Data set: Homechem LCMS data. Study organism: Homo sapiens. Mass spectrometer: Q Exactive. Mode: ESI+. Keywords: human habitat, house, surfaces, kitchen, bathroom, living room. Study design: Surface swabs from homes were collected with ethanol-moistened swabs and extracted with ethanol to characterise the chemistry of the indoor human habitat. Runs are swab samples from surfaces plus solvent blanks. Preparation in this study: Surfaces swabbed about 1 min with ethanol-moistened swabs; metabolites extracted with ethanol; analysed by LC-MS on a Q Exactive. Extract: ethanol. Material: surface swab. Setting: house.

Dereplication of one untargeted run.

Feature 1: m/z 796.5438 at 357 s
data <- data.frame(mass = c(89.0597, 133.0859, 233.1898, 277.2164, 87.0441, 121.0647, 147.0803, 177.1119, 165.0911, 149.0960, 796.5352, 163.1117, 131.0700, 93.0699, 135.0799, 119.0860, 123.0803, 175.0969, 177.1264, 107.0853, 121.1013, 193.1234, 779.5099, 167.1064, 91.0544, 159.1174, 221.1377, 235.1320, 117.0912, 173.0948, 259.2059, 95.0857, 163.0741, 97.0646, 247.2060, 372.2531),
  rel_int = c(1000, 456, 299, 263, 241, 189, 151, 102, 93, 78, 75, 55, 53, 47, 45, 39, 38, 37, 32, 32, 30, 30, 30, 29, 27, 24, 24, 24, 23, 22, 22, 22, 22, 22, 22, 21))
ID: Likely formula C40H74O14 ([M+NH4]+, ion C40H78NO14+). Class: Benzene and substituted derivatives.
Structure candidates for C40H74O14 [M+NH4]+, most likely first: Triton X-100.13, CC(C)(C)CC(C)(C)c1ccc(OCCOCCOCCOCCOCCOCCOCCOCCOCCOCCOCCOCCOCCO)cc1: 48%; CCCCCCCCc1ccc(OCCOCCOCCOCCOCCOCCOCCOCCOCCOCCOCCOCCOCCO)cc1: 15%; other: 37%
Peaks: 87.0441: C4H7O2+; 89.0597: C4H9O2+; 93.0699: C7H9+; 121.0647: C8H9O+; 131.0700: C6H11O3+; 133.0859: C6H13O3+; 135.0799: C9H11O+; 147.0803: C10H11O+; 149.0960: C10H13O+; 163.1117: C11H15O+; 165.0911: C10H13O2+; 177.1119: C8H17O4+; 233.1898: C16H25O+; 277.2164: C18H29O2+; 796.5352: C40H78NO14+ (precursor)

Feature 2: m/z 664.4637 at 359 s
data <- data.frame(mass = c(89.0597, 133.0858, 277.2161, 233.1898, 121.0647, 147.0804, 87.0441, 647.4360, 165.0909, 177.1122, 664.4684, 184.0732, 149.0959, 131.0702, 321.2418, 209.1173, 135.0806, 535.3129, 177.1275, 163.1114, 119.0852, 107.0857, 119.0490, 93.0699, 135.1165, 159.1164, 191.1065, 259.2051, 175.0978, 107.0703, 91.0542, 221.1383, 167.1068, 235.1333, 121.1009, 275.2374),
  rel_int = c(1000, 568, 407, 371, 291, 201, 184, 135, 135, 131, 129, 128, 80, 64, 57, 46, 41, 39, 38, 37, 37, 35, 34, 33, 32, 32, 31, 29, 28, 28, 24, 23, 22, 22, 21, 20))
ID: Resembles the [M+NH4]+ spectrum of Nonoxynol-9 (CCCCCCCCCc1ccc(OCCOCCOCCOCCOCCOCCOCCOCCOCCO)cc1, m/z 634.4525); the precursor differs by +CH2O. So [M+NH4]+ of C34H62O11. The scaffold is a hypothesis.
Peaks: 87.0441: C4H7O2+; 89.0597: C4H9O2+; 91.0542: C7H7+; 93.0699: C7H9+; 107.0703: C4H11O3+; 119.0490: C8H7O+; 119.0852: C9H11+; 121.0647: C8H9O+; 131.0702: C6H11O3+; 133.0858: C6H13O3+; 135.0806: C9H11O+; 147.0804: C10H11O+; 149.0959: C10H13O+; 163.1114: C11H15O+; 165.0909: C10H13O2+; 177.1122: C8H17O4+; 191.1065: C12H15O2+; 209.1173: C12H17O3+; 221.1383: C10H21O5+; 277.2161: C18H29O2+; 321.2418: C20H33O3+; 647.4360: C34H63O11+ (loss of NH3); 664.4684: C34H66NO11+ (precursor)

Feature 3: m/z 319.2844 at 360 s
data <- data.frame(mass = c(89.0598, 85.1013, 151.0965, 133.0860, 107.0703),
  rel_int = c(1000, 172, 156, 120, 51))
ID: C18H38O4, [M+H]+: Triethylene Glycol Monododecyl Ether or an isomer (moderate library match). CCCCCCCCCCCCOCCOCCOCCO The spectrum does not place double bonds or branches.
Peaks: 85.1013: C6H13+; 107.0703: C4H11O3+; 151.0965: C6H15O4+

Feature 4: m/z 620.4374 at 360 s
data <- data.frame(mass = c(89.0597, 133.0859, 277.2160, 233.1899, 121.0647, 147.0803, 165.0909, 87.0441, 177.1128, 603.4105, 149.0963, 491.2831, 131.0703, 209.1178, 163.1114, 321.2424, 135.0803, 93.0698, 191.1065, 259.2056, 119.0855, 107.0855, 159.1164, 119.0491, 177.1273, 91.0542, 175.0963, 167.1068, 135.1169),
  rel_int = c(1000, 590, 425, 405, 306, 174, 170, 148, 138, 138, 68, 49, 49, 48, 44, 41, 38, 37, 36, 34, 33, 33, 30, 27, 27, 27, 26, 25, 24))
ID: Level 3: related to the [M+NH4]+ ion of Nonoxynol-9, CCCCCCCCCc1ccc(OCCOCCOCCOCCOCCOCCOCCOCCOCCO)cc1, with -CH2 (-14.0157 Da). So [M+NH4]+ of C32H58O10. Reads as one CH2 fewer (demethylated form or lower homolog). The scaffold is a hypothesis.
Peaks: 87.0441: C4H7O2+; 89.0597: C4H9O2+; 91.0542: C7H7+; 93.0698: C7H9+; 119.0491: C8H7O+; 119.0855: C9H11+; 121.0647: C8H9O+; 131.0703: C6H11O3+; 133.0859: C6H13O3+; 135.0803: C9H11O+; 147.0803: C10H11O+; 149.0963: C10H13O+; 163.1114: C11H15O+; 165.0909: C10H13O2+; 175.0963: C8H15O4+; 177.1128: C8H17O4+; 191.1065: C12H15O2+; 209.1178: C12H17O3+; 233.1899: C16H25O+; 259.2056: C18H27O+; 277.2160: C18H29O2+; 321.2424: C20H33O3+; 491.2831: C24H43O10+; 603.4105: C32H59O10+ (loss of NH3)

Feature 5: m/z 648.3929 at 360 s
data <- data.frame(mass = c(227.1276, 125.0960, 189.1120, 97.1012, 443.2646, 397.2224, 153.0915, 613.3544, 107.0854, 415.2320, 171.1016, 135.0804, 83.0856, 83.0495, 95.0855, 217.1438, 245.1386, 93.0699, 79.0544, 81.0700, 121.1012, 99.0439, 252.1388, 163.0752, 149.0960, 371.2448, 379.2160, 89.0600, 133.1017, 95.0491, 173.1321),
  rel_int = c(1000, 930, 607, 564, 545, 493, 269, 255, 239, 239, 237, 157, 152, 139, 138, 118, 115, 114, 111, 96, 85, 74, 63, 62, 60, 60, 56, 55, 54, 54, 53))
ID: Likely formula C32H54O12 ([M+NH4]+, ion C32H58NO12+).
Peaks: 79.0544: C6H7+; 81.0700: C6H9+; 83.0495: C5H7O+; 83.0856: C6H11+; 89.0600: C4H9O2+; 93.0699: C7H9+; 95.0491: C6H7O+; 95.0855: C7H11+; 97.1012: C7H13+; 99.0439: C5H7O2+; 107.0854: C8H11+; 121.1012: C9H13+; 125.0960: C8H13O+; 133.1017: C10H13+; 135.0804: C9H11O+; 149.0960: C10H13O+; 153.0915: C9H13O2+; 163.0752: C10H11O2+; 171.1016: C9H15O3+; 173.1321: C13H17+; 189.1120: C9H17O4+; 217.1438: C11H21O4+; 227.1276: C12H19O4+; 245.1386: C12H21O5+; 252.1388: C17H18NO+; 397.2224: C21H33O7+; 415.2320: C21H35O8+; 443.2646: C23H39O8+

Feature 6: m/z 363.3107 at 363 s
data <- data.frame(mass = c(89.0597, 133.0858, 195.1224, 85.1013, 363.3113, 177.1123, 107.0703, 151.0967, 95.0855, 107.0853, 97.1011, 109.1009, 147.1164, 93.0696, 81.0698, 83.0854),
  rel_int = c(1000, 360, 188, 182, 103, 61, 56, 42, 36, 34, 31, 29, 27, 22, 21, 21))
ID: The ion is C20H43O5+. Class: Organooxygen compounds.
Peaks: 85.1013: C6H13+; 107.0703: C4H11O3+; 151.0967: C6H15O4+; 195.1224: C8H19O5+; 363.3113: C20H43O5+ (precursor)

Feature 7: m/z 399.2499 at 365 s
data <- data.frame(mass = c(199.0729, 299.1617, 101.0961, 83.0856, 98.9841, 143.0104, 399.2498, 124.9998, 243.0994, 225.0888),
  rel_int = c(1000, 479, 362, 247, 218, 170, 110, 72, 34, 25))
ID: Tri(butoxyethyl)phosphate, C18H39O7P, [M+H]+, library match (level 2). SMILES CCCCOCCOP(=O)(OCCOCCCC)OCCOCCCC. Belongs to Organic acids and derivatives > Organic phosphoric acids and derivatives.
Peaks: 83.0856: C6H11+; 98.9841: H4O4P+; 101.0961: C6H13O+ from *CCOCCCC; 124.9998: C2H6O4P+; 143.0104: C2H8O5P+; 199.0729: C6H16O5P+; 225.0888: C8H18O5P+; 243.0994: C8H20O6P+; 299.1617: C12H28O6P+ from *OP(=O)(OCCOCCCC)OCCOCCCC; 399.2498: C18H40O7P+ (precursor)

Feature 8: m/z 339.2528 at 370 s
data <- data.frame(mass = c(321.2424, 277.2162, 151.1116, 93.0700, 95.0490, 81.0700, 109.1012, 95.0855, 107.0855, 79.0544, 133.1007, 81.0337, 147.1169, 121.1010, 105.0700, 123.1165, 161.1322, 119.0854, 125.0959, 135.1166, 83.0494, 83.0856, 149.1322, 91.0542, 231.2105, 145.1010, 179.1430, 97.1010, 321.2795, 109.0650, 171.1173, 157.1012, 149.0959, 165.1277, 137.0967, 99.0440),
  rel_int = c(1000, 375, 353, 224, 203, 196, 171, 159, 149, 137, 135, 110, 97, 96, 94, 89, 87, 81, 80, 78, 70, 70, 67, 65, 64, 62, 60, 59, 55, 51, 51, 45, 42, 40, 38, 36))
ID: The ion is C20H35O4+.
Peaks: 79.0544: C6H7+; 81.0337: C5H5O+; 81.0700: C6H9+; 83.0494: C5H7O+; 83.0856: C6H11+; 91.0542: C7H7+; 93.0700: C7H9+; 95.0490: C6H7O+; 95.0855: C7H11+; 97.1010: C7H13+; 105.0700: C8H9+; 107.0855: C8H11+; 109.0650: C7H9O+; 109.1012: C8H13+; 119.0854: C9H11+; 121.1010: C9H13+; 123.1165: C9H15+; 125.0959: C8H13O+; 133.1007: C10H13+; 135.1166: C10H15+; 145.1010: C11H13+; 147.1169: C11H15+; 149.0959: C10H13O+; 149.1322: C11H17+; 151.1116: C10H15O+; 157.1012: C12H13+; 161.1322: C12H17+; 171.1173: C13H15+; 179.1430: C12H19O+; 231.2105: C17H27+; 277.2162: C18H29O2+ (loss of C2H6O2); 321.2424: C20H33O3+ (loss of H2O)

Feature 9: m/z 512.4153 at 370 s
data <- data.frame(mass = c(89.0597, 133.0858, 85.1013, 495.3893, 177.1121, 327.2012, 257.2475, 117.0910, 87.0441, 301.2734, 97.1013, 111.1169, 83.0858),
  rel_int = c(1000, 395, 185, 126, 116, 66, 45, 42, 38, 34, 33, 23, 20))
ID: The ion is C26H58NO8+. Class: Organooxygen compounds.
Peaks: 85.1013: C6H13+; 89.0597: C4H9O2+; 117.0910: C6H13O2+; 133.0858: C6H13O3+; 177.1121: C8H17O4+; 257.2475: C16H33O2+; 327.2012: C14H31O8+; 495.3893: C26H55O8+ (loss of NH3)

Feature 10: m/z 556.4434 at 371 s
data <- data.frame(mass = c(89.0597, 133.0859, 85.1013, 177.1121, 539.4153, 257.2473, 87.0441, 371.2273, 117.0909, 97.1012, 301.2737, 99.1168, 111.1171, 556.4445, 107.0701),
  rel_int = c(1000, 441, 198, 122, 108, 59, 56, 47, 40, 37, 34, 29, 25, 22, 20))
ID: The ion is C28H62NO9+. Class: Organooxygen compounds.
Peaks: 85.1013: C6H13+; 87.0441: C4H7O2+; 89.0597: C4H9O2+; 133.0859: C6H13O3+; 177.1121: C8H17O4+; 257.2473: C16H33O2+; 371.2273: C16H35O9+; 539.4153: C28H59O9+ (loss of NH3); 556.4445: C28H62NO9+ (precursor)

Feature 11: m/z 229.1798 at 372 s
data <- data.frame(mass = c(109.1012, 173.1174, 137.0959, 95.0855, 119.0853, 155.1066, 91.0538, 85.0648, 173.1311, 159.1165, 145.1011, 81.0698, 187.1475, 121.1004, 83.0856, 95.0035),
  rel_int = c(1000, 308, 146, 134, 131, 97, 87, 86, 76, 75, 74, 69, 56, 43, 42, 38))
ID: Likely formula C13H24O3 ([M+H]+, ion C13H25O3+). Class: Fatty Acyls.
Structure candidates for C13H24O3 [M+H]+, most likely first: butyl 9-oxononanoate, CCCCOC(=O)CCCCCCCC=O: 15%; butyl 8-oxononanoate, CCCCOC(=O)CCCCCCC(C)=O: 5%; other: 80%
Peaks: 81.0698: C6H9+; 83.0856: C6H11+; 85.0648: C5H9O+; 91.0538: C7H7+; 95.0855: C7H11+; 109.1012: C8H13+; 119.0853: C9H11+; 121.1004: C9H13+; 145.1011: C11H13+ (loss of C2H12O3); 155.1066: C9H15O2+ (loss of C4H10O); 159.1165: C12H15+ (loss of CH10O3); 173.1174: C9H17O3+ (loss of C4H8)

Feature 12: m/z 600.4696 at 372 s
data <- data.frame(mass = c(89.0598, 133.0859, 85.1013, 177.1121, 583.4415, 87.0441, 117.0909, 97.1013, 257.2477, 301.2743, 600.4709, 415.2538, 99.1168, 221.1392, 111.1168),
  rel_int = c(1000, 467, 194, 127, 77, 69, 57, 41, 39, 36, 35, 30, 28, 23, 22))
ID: The ion is C30H66NO10+. Class: Organooxygen compounds.
Peaks: 85.1013: C6H13+; 87.0441: C4H7O2+; 89.0598: C4H9O2+; 97.1013: C7H13+; 117.0909: C6H13O2+; 133.0859: C6H13O3+; 177.1121: C8H17O4+; 583.4415: C30H63O10+ (loss of NH3); 600.4709: C30H66NO10+ (precursor)

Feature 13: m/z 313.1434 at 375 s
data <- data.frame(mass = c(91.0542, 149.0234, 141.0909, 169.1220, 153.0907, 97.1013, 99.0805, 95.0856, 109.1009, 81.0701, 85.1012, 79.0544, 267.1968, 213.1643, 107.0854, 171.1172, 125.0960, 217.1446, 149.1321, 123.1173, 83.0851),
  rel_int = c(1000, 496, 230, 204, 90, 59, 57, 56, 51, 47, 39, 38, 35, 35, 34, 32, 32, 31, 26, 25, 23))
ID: The ion is C19H21O4+. Class: Benzene and substituted derivatives. May be an in-source fragment.
Peaks: 81.0701: C6H9+; 91.0542: C7H7+; 95.0856: C7H11+; 97.1013: C7H13+; 99.0805: C6H11O+; 109.1009: C8H13+; 141.0909: C8H13O2+; 149.0234: C8H5O3+; 153.0907: C9H13O2+

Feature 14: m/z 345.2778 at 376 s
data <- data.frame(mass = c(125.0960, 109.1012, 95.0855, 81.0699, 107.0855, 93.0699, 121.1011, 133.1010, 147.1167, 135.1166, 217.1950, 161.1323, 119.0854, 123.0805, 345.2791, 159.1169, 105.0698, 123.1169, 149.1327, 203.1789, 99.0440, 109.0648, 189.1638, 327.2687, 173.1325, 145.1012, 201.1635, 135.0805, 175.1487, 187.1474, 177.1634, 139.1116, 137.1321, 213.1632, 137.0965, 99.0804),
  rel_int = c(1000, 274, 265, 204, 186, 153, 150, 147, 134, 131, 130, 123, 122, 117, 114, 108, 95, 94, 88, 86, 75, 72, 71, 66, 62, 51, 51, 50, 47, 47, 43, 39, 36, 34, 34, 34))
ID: The ion is C23H37O2+.
Structure candidates for C23H36O2 [M+H]+, most likely first: 2,6,10,14-tetramethyl-18-oxononadeca-2,6,10,14-tetraenal, CC(=O)CCC=C(C)CCC=C(C)CCC=C(C)CCC=C(C)C=O: 13%; other: 87%
Peaks: 81.0699: C6H9+; 93.0699: C7H9+; 95.0855: C7H11+; 99.0440: C5H7O2+; 105.0698: C8H9+; 107.0855: C8H11+; 109.0648: C7H9O+; 109.1012: C8H13+; 119.0854: C9H11+; 121.1011: C9H13+; 123.0805: C8H11O+; 123.1169: C9H15+; 125.0960: C8H13O+; 133.1010: C10H13+; 135.0805: C9H11O+; 135.1166: C10H15+; 145.1012: C11H13+; 147.1167: C11H15+; 149.1327: C11H17+; 159.1169: C12H15+; 161.1323: C12H17+; 173.1325: C13H17+; 175.1487: C13H19+; 177.1634: C13H21+; 187.1474: C14H19+; 189.1638: C14H21+; 201.1635: C15H21+; 203.1789: C15H23+; 217.1950: C16H25+; 327.2687: C23H35O+ (loss of H2O); 345.2791: C23H37O2+ (precursor)

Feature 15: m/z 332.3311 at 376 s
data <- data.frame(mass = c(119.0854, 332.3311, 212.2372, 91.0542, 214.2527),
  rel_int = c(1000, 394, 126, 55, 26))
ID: The ion is C23H42N+. Class: Benzene and substituted derivatives.
Peaks: 91.0542: C7H7+; 119.0854: C9H11+; 212.2372: C14H30N+; 332.3311: C23H42N+ (precursor)

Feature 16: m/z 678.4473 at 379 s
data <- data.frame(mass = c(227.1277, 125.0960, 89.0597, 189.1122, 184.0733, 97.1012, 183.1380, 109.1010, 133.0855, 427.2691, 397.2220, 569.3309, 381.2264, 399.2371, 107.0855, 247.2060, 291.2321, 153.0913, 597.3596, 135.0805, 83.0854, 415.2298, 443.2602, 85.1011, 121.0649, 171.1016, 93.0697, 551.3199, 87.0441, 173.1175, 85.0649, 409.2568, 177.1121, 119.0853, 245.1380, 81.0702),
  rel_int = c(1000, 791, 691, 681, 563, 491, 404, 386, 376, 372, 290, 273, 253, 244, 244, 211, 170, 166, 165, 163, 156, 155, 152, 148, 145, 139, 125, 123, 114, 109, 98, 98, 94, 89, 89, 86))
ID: Lipid: PC O-30:7 (C38H64NO7P, [M+H]+).
Peaks: 81.0702: C6H9+; 83.0854: C6H11+; 85.0649: C5H9O+; 85.1011: C6H13+; 87.0441: C4H7O2+; 93.0697: C7H9+; 97.1012: C7H13+; 107.0855: C8H11+; 109.1010: C8H13+; 119.0853: C9H11+; 121.0649: C8H9O+; 125.0960: C8H13O+; 135.0805: C9H11O+; 153.0913: C9H13O2+; 171.1016: C9H15O3+; 173.1175: C9H17O3+; 183.1380: C11H19O2+; 184.0733: C5H15NO4P+; 189.1122: C9H17O4+; 227.1277: C12H19O4+; 247.2060: C17H27O+; 291.2321: C19H31O2+; 443.2602: C26H38NO3P+•

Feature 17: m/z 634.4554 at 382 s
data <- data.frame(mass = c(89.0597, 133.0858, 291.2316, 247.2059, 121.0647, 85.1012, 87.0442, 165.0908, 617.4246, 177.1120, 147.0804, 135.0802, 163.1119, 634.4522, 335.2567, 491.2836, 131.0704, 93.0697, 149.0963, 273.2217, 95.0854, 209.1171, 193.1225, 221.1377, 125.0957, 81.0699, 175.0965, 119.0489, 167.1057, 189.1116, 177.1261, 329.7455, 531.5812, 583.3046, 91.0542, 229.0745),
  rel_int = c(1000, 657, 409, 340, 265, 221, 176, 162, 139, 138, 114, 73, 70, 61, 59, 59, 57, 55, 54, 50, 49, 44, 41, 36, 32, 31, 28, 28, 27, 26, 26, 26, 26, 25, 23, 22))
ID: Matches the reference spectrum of Nonoxynol-9. Formula C33H60O10, ion [M+NH4]+, structure CCCCCCCCCc1ccc(OCCOCCOCCOCCOCCOCCOCCOCCOCCO)cc1. No standard was run, so an isomer is possible. Belongs to Benzenoids > Phenol ethers.
Peaks: 85.1012: C6H13+ from *CCCCCC; 87.0442: C4H7O2+; 89.0597: C4H9O2+ from *CCOCCO; 91.0542: C7H7+ benzyl/tropylium; 93.0697: C7H9+; 119.0489: C8H7O+; 121.0647: C8H9O+; 131.0704: C6H11O3+; 133.0858: C6H13O3+ from *CCOCCOCCO; 135.0802: C9H11O+; 147.0804: C10H11O+; 149.0963: C10H13O+; 163.1119: C11H15O+; 165.0908: C10H13O2+; 175.0965: C8H15O4+; 177.1120: C8H17O4+ from *CCOCCOCCOCCO; 193.1225: C12H17O2+; 209.1171: C12H17O3+; 221.1377: C10H21O5+ from *CCOCCOCCOCCOCCO; 247.2059: C17H27O+ from *CCOc1ccc(CCCCCCCCC)cc1; 273.2217: C19H29O+; 291.2316: C19H31O2+ from *CCOCCOc1ccc(CCCCCCCCC)cc1; 335.2567: C21H35O3+ from *CCOCCOCCOc1ccc(CCCCCCCCC)cc1; 491.2836: C24H43O10+ from *c1ccc(OCCOCCOCCOCCOCCOCCOCCOCCOCCO)cc1; 617.4246: C33H61O10+ (loss of NH3); 634.4522: C33H64NO10+ (precursor)

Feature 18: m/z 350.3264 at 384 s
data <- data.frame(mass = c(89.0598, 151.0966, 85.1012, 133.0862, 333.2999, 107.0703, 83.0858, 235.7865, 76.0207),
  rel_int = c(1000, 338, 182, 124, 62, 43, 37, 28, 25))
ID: Likely formula C19H40O4 ([M+NH4]+, ion C19H44NO4+). Class: Organooxygen compounds.
Structure candidates for C19H40O4 [M+NH4]+, most likely first: 2-[2-(2-tridecoxyethoxy)ethoxy]ethanol, CCCCCCCCCCCCCOCCOCCOCCO: 46%; 2-[2-[2-(11-methyldodecoxy)ethoxy]ethoxy]ethanol, CC(C)CCCCCCCCCCOCCOCCOCCO: 5%; CCCCCCCCCCCCOCCCOCCOCCO (in silico): 3%; other: 46%
Peaks: 85.1012: C6H13+; 107.0703: C4H11O3+; 151.0966: C6H15O4+; 333.2999: C19H41O4+ (loss of NH3)
